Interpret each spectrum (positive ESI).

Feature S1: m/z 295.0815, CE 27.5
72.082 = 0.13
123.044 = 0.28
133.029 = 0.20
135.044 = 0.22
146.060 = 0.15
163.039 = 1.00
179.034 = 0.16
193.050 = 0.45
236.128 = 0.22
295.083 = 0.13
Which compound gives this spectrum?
Composition C14H15O7+; not identified further.
Assigned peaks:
  123.044 C7H7O2+
  133.029 C8H5O2+
  135.044 C8H7O2+
  163.039 C9H7O3+
  179.034 C9H7O4+
  193.050 C10H9O4+
  295.083 C14H15O7+ (precursor)
Possible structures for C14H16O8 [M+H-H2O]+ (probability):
  O=CC(O)C(O)C(O)C(O)C(=O)C=Cc1ccc(O)c(O)c1 (in silico): 12%
  none of these: 88%

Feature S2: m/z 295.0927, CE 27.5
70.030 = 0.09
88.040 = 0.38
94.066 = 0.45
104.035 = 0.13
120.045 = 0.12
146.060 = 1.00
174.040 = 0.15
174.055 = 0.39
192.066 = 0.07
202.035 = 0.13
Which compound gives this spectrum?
Level 3: related to the [M+H]+ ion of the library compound, CC(=O)NC(CC(=O)c1ccccc1N)C(=O)O, with +CO2 (+43.9898 Da). Ion C13H15N2O6+, neutral C13H14N2O6. Reads as a carboxyl group added.
Assigned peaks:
  70.030 C3H4NO+
  88.040 C3H6NO2+
  94.066 C6H8N+
  104.035 C3H6NO3+
  120.045 C7H6NO+
  146.060 C9H8NO+
  174.040 C6H8NO5+
  174.055 C10H8NO2+
  192.066 C10H10NO3+
  202.035 C7H8NO6+ (loss of C6H7N)

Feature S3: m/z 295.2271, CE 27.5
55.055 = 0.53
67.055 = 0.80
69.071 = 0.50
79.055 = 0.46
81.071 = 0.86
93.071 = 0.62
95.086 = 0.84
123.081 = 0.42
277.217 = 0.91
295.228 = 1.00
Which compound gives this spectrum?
Composition C18H31O3+; not identified further.
Assigned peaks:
  55.055 C4H7+
  67.055 C5H7+
  69.071 C5H9+
  79.055 C6H7+
  81.071 C6H9+
  93.071 C7H9+
  95.086 C7H11+
  123.081 C8H11O+
  277.217 C18H29O2+ (loss of H2O)
  295.228 C18H31O3+ (precursor)

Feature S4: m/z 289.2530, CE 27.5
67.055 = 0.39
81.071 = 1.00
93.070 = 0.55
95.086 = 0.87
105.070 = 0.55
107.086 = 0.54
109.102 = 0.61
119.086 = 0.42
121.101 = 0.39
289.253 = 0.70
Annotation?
Composition C20H33O+; not identified further.
Assigned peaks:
  67.055 C5H7+
  81.071 C6H9+
  93.070 C7H9+
  95.086 C7H11+
  105.070 C8H9+
  107.086 C8H11+
  109.102 C8H13+
  119.086 C9H11+
  121.101 C9H13+
  289.253 C20H33O+ (precursor)

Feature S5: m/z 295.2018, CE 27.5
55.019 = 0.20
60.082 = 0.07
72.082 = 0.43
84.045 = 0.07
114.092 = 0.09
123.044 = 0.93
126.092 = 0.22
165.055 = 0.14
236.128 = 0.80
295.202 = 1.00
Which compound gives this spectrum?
Composition C16H27N2O3+; not identified further.
Assigned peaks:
  55.019 C3H3O+
  60.082 C3H10N+
  72.082 C4H10N+
  84.045 C4H6NO+
  114.092 C6H12NO+
  123.044 C7H7O2+
  126.092 C7H12NO+
  165.055 C9H9O3+
  236.128 C13H18NO3+ (loss of C3H9N)
  295.202 C16H27N2O3+ (precursor)

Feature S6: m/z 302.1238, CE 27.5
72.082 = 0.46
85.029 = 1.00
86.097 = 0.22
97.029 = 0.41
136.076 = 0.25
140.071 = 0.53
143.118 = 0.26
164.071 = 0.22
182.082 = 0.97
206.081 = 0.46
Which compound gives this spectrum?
C13H20NO7+; most likely C13H19NO7 as [M+H]+. No structure assigned.
Assigned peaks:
  72.082 C4H10N+
  85.029 C4H5O2+
  86.097 C5H12N+
  97.029 C5H5O2+
  136.076 C8H10NO+
  140.071 C7H10NO2+
  164.071 C9H10NO2+
  182.082 C9H12NO3+
  206.081 C11H12NO3+ (loss of C2H8O4)
Possible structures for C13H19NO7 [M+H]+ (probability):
  CCC1=C(C)C(=O)N(C2OC(CO)C(O)C(O)C2O)C1=O: 26%
  none of these: 74%

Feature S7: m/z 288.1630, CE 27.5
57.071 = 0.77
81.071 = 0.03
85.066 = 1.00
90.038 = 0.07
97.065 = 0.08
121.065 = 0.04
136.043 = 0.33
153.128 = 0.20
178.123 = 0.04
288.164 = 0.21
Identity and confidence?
C14H26NO3S+; most likely C14H25NO3S as [M+H]+. No structure assigned.
Assigned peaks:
  57.071 C4H9+
  85.066 C5H9O+
  90.038 C3H8NS+
  97.065 C6H9O+
  136.043 C4H10NO2S+
  153.128 C10H17O+
  178.123 C11H16NO+
  288.164 C14H26NO3S+ (precursor)

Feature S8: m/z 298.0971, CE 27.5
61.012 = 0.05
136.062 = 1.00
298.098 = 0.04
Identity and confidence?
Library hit: 5'-methylthioadenosine; C11H15N5O3S; [M+H]+; CSCC1OC(n2cnc3c(N)ncnc32)C(O)C1O.
Assigned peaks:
  61.012 C2H5S+
  136.062 C5H6N5+ protonated adenine
  298.098 C11H16N5O3S+ (precursor)

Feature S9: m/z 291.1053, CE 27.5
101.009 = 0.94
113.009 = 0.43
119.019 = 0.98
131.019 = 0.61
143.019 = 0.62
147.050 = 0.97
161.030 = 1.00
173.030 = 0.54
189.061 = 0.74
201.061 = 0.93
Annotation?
No confident match or formula.

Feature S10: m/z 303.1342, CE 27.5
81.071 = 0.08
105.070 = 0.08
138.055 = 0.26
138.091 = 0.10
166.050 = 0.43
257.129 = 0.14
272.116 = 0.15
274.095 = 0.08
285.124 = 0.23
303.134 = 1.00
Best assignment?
C16H19N2O4+; most likely C16H18N2O4 as [M+H]+. No structure assigned.
Assigned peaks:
  81.071 C6H9+
  105.070 C8H9+
  138.055 C7H8NO2+
  138.091 C8H12NO+
  166.050 C8H8NO3+
  257.129 C15H17N2O2+ (loss of CH2O2)
  272.116 C15H16N2O3+•
  274.095 C14H14N2O4+•
  285.124 C16H17N2O3+ (loss of H2O)
  303.134 C16H19N2O4+ (precursor)

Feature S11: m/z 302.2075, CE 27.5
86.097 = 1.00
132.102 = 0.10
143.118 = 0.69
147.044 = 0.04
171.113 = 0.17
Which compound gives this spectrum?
C14H28N3O4+; most likely C14H27N3O4 as [M+H]+. No structure assigned.
Assigned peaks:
  86.097 C5H12N+
  132.102 C6H14NO2+
  143.118 C7H15N2O+
  171.113 C8H15N2O2+
Possible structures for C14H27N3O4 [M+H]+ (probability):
  Gly-Ile-Ile, CCC(C)C(NC(=O)C(NC(=O)CN)C(C)CC)C(=O)O: 17%
  Gly-Leu-Ile, CCC(C)C(NC(=O)C(CC(C)C)NC(=O)CN)C(=O)O: 5%
  Gly-Ile-Leu, CCC(C)C(NC(=O)CN)C(=O)NC(CC(C)C)C(=O)O: 4%
  none of these: 74%

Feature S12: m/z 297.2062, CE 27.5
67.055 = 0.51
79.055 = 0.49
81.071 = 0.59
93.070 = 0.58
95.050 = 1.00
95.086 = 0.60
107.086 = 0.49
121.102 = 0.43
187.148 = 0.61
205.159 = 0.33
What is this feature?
Composition C17H29O4+; not identified further.
Assigned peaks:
  67.055 C5H7+
  79.055 C6H7+
  81.071 C6H9+
  93.070 C7H9+
  95.050 C6H7O+
  95.086 C7H11+
  107.086 C8H11+
  121.102 C9H13+
  187.148 C14H19+
  205.159 C14H21O+ (loss of C3H8O3)

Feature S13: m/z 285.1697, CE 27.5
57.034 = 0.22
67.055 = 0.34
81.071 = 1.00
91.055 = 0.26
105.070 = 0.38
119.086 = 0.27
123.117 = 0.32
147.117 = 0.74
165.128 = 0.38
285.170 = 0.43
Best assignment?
Composition C15H25O5+; not identified further.
Assigned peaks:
  57.034 C3H5O+
  67.055 C5H7+
  81.071 C6H9+
  91.055 C7H7+
  105.070 C8H9+
  119.086 C9H11+
  123.117 C9H15+
  147.117 C11H15+
  165.128 C11H17O+
  285.170 C15H25O5+ (precursor)

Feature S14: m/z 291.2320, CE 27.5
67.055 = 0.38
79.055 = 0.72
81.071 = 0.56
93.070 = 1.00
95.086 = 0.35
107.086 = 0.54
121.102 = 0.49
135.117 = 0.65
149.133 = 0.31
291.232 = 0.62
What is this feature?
Composition C19H31O2+; not identified further. Class: Fatty Acyls.
Assigned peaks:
  67.055 C5H7+
  79.055 C6H7+
  81.071 C6H9+
  93.070 C7H9+
  95.086 C7H11+
  107.086 C8H11+
  121.102 C9H13+
  135.117 C10H15+
  149.133 C11H17+
  291.232 C19H31O2+ (precursor)

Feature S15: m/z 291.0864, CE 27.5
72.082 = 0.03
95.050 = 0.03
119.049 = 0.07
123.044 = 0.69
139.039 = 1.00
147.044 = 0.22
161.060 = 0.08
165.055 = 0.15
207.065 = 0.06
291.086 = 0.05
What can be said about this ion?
epicatechin, C15H14O6, [M+H]+, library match (level 2). SMILES Oc1cc(O)c2c(c1)OC(c1ccc(O)c(O)c1)C(O)C2 The spectrum does not separate it from 3`,4,4`,5,7-Pentahydroxyflavan (Oc1cc(O)c2c(c1)OC(c1ccc(O)c(O)c1)CC2O).
Assigned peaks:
  95.050 C6H7O+
  119.049 C8H7O+
  123.044 C7H7O2+
  139.039 C7H7O3+
  147.044 C9H7O2+
  161.060 C10H9O2+
  165.055 C9H9O3+
  207.065 C11H11O4+ (loss of C4H4O2)
  291.086 C15H15O6+ (precursor)

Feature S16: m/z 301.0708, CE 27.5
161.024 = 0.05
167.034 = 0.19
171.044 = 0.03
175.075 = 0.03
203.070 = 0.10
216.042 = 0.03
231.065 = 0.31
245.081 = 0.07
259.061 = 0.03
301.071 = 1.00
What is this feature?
Composition C16H13O6+; not identified further.
Assigned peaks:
  161.024 C9H5O3+
  167.034 C8H7O4+
  171.044 C11H7O2+
  203.070 C12H11O3+ (loss of C4H2O3)
  216.042 C12H8O4+•
  231.065 C13H11O4+ (loss of C3H2O2)
  245.081 C14H13O4+ (loss of C2O2)
  259.061 C14H11O5+ (loss of C2H2O)
  301.071 C16H13O6+ (precursor)

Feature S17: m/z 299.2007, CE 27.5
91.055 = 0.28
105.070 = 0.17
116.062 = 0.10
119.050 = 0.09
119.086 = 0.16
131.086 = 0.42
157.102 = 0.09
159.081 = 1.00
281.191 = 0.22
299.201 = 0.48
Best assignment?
Composition C20H27O2+; not identified further.
Assigned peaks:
  91.055 C7H7+
  105.070 C8H9+
  119.050 C8H7O+
  119.086 C9H11+
  131.086 C10H11+
  157.102 C12H13+
  159.081 C11H11O+
  281.191 C20H25O+ (loss of H2O)
  299.201 C20H27O2+ (precursor)

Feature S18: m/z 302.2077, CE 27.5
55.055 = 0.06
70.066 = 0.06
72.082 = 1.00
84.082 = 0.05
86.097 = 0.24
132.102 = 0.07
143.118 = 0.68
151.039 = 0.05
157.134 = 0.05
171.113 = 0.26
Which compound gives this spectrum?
C14H28N3O4+; most likely C14H27N3O4 as [M+H]+. No structure assigned.
Assigned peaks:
  55.055 C4H7+
  70.066 C4H8N+
  72.082 C4H10N+
  84.082 C5H10N+
  86.097 C5H12N+
  132.102 C6H14NO2+
  143.118 C7H15N2O+
  151.039 C8H7O3+
  157.134 C8H17N2O+
  171.113 C8H15N2O2+
Possible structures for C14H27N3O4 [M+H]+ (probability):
  Ala-Val-Ile, CCC(C)C(NC(=O)C(NC(=O)C(C)N)C(C)C)C(=O)O: 17%
  Ala-Val-Leu, CC(C)CC(NC(=O)C(NC(=O)C(C)N)C(C)C)C(=O)O: 12%
  none of these: 71%

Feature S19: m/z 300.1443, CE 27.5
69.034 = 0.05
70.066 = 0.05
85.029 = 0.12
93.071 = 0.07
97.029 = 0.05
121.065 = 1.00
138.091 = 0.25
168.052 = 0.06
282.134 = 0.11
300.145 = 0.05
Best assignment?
C14H22NO6+; most likely C14H21NO6 as [M+H]+. No structure assigned.
Assigned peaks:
  69.034 C4H5O+
  70.066 C4H8N+
  85.029 C4H5O2+
  93.071 C7H9+
  97.029 C5H5O2+
  121.065 C8H9O+
  138.091 C8H12NO+
  282.134 C14H20NO5+ (loss of H2O)
  300.145 C14H22NO6+ (precursor)
Possible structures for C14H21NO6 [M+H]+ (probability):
  NCCc1ccc(OC2OC(CO)C(O)C(O)C2O)cc1 (in silico): 15%
  none of these: 85%

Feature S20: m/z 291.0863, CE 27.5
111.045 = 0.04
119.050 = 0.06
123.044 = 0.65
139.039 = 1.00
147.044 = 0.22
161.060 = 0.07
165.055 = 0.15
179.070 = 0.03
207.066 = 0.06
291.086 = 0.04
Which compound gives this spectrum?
[M+H]+, C15H14O6, O1c2cc(O)cc(O)c2CC(O)C1c1ccc(O)c(O)c1, epicatechin [level 2] Could also be 3`,4,4`,5,7-Pentahydroxyflavan (Oc1cc(O)c2c(c1)OC(c1ccc(O)c(O)c1)CC2O).
Assigned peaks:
  111.045 C6H7O2+
  119.050 C8H7O+
  123.044 C7H7O2+
  139.039 C7H7O3+
  147.044 C9H7O2+
  161.060 C10H9O2+
  165.055 C9H9O3+
  179.070 C10H11O3+
  207.066 C11H11O4+ (loss of C4H4O2)
  291.086 C15H15O6+ (precursor)

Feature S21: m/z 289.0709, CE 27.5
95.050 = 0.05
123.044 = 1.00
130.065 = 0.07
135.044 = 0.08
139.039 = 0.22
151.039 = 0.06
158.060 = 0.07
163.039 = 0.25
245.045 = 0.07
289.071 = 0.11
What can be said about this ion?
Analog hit: 3`,4,4`,5,7-Pentahydroxyflavan | Oc1cc(O)c2c(c1)OC(c1ccc(O)c(O)c1)CC2O | [M+H]+ | delta -2.0157 | -H2. Formula C15H12O6, [M+H]+. Treat the relationship as a lead only.
Assigned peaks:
  95.050 C6H7O+
  123.044 C7H7O2+
  135.044 C8H7O2+
  139.039 C7H7O3+
  151.039 C8H7O3+
  163.039 C9H7O3+
  289.071 C15H13O6+ (precursor)

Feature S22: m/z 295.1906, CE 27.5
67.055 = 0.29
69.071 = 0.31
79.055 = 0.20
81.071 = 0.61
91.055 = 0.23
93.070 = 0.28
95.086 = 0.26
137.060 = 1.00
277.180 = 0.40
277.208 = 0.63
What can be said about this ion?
Composition C17H27O4+; not identified further.
Assigned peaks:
  67.055 C5H7+
  69.071 C5H9+
  79.055 C6H7+
  81.071 C6H9+
  91.055 C7H7+
  93.070 C7H9+
  95.086 C7H11+
  137.060 C8H9O2+
  277.180 C17H25O3+ (loss of H2O)

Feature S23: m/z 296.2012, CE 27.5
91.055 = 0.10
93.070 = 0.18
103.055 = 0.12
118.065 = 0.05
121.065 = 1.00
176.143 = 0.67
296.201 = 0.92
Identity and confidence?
Composition C20H26NO+; not identified further.
Assigned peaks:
  91.055 C7H7+
  93.070 C7H9+
  103.055 C8H7+
  118.065 C8H8N+
  121.065 C8H9O+
  176.143 C12H18N+
  296.201 C20H26NO+ (precursor)

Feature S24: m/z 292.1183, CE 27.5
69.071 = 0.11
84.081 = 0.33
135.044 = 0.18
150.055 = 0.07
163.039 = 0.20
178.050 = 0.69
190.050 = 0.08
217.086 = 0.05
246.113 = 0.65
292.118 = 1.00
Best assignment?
Composition C15H18NO5+; not identified further.
Assigned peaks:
  69.071 C5H9+
  84.081 C5H10N+
  135.044 C8H7O2+
  150.055 C8H8NO2+
  163.039 C9H7O3+
  178.050 C9H8NO3+
  190.050 C10H8NO3+
  217.086 C13H13O3+ (loss of C2H5NO2)
  246.113 C14H16NO3+ (loss of CH2O2)
  292.118 C15H18NO5+ (precursor)

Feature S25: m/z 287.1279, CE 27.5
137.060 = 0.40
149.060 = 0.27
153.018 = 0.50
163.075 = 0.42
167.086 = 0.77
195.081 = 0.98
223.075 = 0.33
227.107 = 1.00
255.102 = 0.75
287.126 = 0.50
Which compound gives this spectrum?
Composition C17H19O4+; not identified further.
Assigned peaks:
  137.060 C8H9O2+
  149.060 C9H9O2+
  153.018 C7H5O4+
  163.075 C10H11O2+
  167.086 C13H11+
  195.081 C14H11O+ (loss of C3H8O3)
  223.075 C15H11O2+ (loss of C2H8O2)
  227.107 C15H15O2+ (loss of C2H4O2)
  255.102 C16H15O3+ (loss of CH4O)
  287.126 C17H19O4+ (precursor)

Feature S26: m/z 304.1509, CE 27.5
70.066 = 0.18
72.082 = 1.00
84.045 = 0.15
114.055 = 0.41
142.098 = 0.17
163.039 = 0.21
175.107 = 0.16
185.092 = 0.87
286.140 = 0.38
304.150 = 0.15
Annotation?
C12H22N3O6+; most likely C12H21N3O6 as [M+H]+. No structure assigned.
Assigned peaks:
  70.066 C4H8N+
  72.082 C4H10N+
  84.045 C4H6NO+
  114.055 C5H8NO2+
  142.098 C6H12N3O+
  163.039 C9H7O3+
  175.107 C7H15N2O3+
  185.092 C8H13N2O3+
  286.140 C12H20N3O5+ (loss of H2O)
  304.150 C12H22N3O6+ (precursor)

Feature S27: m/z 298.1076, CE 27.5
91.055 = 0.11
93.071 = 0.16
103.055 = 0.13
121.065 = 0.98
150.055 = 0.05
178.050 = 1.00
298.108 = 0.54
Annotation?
C17H16NO4+; most likely C17H15NO4 as [M+H]+. No structure assigned.
Assigned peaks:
  91.055 C7H7+
  93.071 C7H9+
  103.055 C8H7+
  121.065 C8H9O+
  150.055 C8H8NO2+
  178.050 C9H8NO3+
  298.108 C17H16NO4+ (precursor)
Possible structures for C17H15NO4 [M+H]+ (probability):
  Cc1cc(=O)oc2ccn(CCc3ccc(O)cc3)c(=O)c12: 39%
  none of these: 61%

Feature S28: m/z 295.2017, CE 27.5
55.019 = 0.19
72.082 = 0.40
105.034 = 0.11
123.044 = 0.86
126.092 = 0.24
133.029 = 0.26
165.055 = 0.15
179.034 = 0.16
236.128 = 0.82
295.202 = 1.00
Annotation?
Composition C16H27N2O3+; not identified further.
Assigned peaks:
  55.019 C3H3O+
  72.082 C4H10N+
  105.034 C7H5O+
  123.044 C7H7O2+
  126.092 C7H12NO+
  133.029 C8H5O2+
  165.055 C9H9O3+
  236.128 C13H18NO3+ (loss of C3H9N)
  295.202 C16H27N2O3+ (precursor)

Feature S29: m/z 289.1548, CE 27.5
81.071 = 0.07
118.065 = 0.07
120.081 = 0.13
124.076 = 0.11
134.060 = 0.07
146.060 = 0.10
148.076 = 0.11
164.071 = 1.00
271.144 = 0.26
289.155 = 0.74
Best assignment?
Composition C16H21N2O3+; not identified further.
Assigned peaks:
  81.071 C6H9+
  118.065 C8H8N+
  120.081 C8H10N+
  124.076 C7H10NO+
  134.060 C8H8NO+
  146.060 C9H8NO+
  148.076 C9H10NO+
  164.071 C9H10NO2+
  271.144 C16H19N2O2+ (loss of H2O)
  289.155 C16H21N2O3+ (precursor)

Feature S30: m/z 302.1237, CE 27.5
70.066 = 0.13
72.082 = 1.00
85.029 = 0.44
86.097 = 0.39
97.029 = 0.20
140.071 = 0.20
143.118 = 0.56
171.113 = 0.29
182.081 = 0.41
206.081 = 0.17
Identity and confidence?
C13H20NO7+; most likely C13H19NO7 as [M+H]+. No structure assigned.
Assigned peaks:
  70.066 C4H8N+
  72.082 C4H10N+
  85.029 C4H5O2+
  86.097 C5H12N+
  97.029 C5H5O2+
  140.071 C7H10NO2+
  182.081 C9H12NO3+
  206.081 C11H12NO3+ (loss of C2H8O4)
Possible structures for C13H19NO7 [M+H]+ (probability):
  CCC1=C(C)C(=O)N(C2OC(CO)C(O)C(O)C2O)C1=O: 26%
  none of these: 74%

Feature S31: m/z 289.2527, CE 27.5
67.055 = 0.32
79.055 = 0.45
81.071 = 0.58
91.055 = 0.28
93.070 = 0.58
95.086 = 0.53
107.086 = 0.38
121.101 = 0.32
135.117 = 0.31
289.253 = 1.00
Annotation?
Composition C20H33O+; not identified further.
Assigned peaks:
  67.055 C5H7+
  79.055 C6H7+
  81.071 C6H9+
  91.055 C7H7+
  93.070 C7H9+
  95.086 C7H11+
  107.086 C8H11+
  121.101 C9H13+
  135.117 C10H15+
  289.253 C20H33O+ (precursor)

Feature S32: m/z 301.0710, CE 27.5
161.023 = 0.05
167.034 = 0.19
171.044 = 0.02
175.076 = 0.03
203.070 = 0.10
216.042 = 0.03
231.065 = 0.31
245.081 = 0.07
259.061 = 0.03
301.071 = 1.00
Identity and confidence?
Composition C16H13O6+; not identified further.
Assigned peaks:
  161.023 C9H5O3+
  167.034 C8H7O4+
  171.044 C11H7O2+
  203.070 C12H11O3+ (loss of C4H2O3)
  231.065 C13H11O4+ (loss of C3H2O2)
  245.081 C14H13O4+ (loss of C2O2)
  259.061 C14H11O5+ (loss of C2H2O)
  301.071 C16H13O6+ (precursor)

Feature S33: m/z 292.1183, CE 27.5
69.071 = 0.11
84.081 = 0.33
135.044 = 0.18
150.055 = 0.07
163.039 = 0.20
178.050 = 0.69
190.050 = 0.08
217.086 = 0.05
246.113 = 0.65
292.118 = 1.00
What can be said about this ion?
Composition C15H18NO5+; not identified further.
Assigned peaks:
  69.071 C5H9+
  84.081 C5H10N+
  135.044 C8H7O2+
  150.055 C8H8NO2+
  163.039 C9H7O3+
  178.050 C9H8NO3+
  190.050 C10H8NO3+
  217.086 C13H13O3+ (loss of C2H5NO2)
  246.113 C14H16NO3+ (loss of CH2O2)
  292.118 C15H18NO5+ (precursor)

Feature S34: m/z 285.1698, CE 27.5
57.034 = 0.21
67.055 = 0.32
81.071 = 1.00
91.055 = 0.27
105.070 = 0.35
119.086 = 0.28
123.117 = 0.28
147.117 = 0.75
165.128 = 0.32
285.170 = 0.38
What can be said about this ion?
Composition C15H25O5+; not identified further.
Assigned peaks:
  57.034 C3H5O+
  67.055 C5H7+
  81.071 C6H9+
  91.055 C7H7+
  105.070 C8H9+
  119.086 C9H11+
  123.117 C9H15+
  147.117 C11H15+
  165.128 C11H17O+
  285.170 C15H25O5+ (precursor)

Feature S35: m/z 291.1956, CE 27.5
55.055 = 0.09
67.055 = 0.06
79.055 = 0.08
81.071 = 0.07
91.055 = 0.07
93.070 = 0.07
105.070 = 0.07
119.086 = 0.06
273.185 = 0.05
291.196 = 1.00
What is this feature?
Composition C18H27O3+; not identified further.
Assigned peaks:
  55.055 C4H7+
  67.055 C5H7+
  79.055 C6H7+
  81.071 C6H9+
  91.055 C7H7+
  93.070 C7H9+
  105.070 C8H9+
  119.086 C9H11+
  273.185 C18H25O2+ (loss of H2O)
  291.196 C18H27O3+ (precursor)

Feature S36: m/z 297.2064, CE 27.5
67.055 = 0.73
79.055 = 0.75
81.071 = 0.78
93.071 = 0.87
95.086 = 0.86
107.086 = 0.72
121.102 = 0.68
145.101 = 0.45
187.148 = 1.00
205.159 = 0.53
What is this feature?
Level 3: related to MG 18:3, with -C4H8 (-56.0626 Da). So [M+H]+ of C17H28O4. Reads as C4H8 fewer (shorter chain). The link is tentative.
Assigned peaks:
  67.055 C5H7+
  79.055 C6H7+
  81.071 C6H9+
  93.071 C7H9+
  95.086 C7H11+
  107.086 C8H11+
  121.102 C9H13+
  145.101 C11H13+
  187.148 C14H19+
  205.159 C14H21O+ (loss of C3H8O3)

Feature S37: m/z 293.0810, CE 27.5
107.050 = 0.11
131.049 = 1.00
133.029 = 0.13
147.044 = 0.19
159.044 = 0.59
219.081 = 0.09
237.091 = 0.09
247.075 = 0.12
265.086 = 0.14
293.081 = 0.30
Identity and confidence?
Composition C18H13O4+; not identified further.
Assigned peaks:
  107.050 C7H7O+
  131.049 C9H7O+
  133.029 C8H5O2+
  147.044 C9H7O2+
  159.044 C10H7O2+
  219.081 C16H11O+ (loss of C2H2O3)
  237.091 C16H13O2+ (loss of C2O2)
  247.075 C17H11O2+ (loss of CH2O2)
  265.086 C17H13O3+ (loss of CO)
  293.081 C18H13O4+ (precursor)

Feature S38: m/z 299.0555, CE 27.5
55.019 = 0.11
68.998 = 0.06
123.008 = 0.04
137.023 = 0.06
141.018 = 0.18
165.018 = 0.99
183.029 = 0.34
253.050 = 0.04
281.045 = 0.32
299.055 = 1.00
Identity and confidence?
Tentative composition C16H11O6+.
Assigned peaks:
  55.019 C3H3O+
  68.998 C3HO2+
  137.023 C7H5O3+
  141.018 C6H5O4+
  165.018 C8H5O4+
  183.029 C8H7O5+
  253.050 C15H9O4+ (loss of CH2O2)
  281.045 C16H9O5+ (loss of H2O)
  299.055 C16H11O6+ (precursor)

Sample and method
Source given for the study: Ficus carica
Instrument: Q Exactive
Study: Reference metabolome of Ficus carica, several tissues, redundant spectra removed
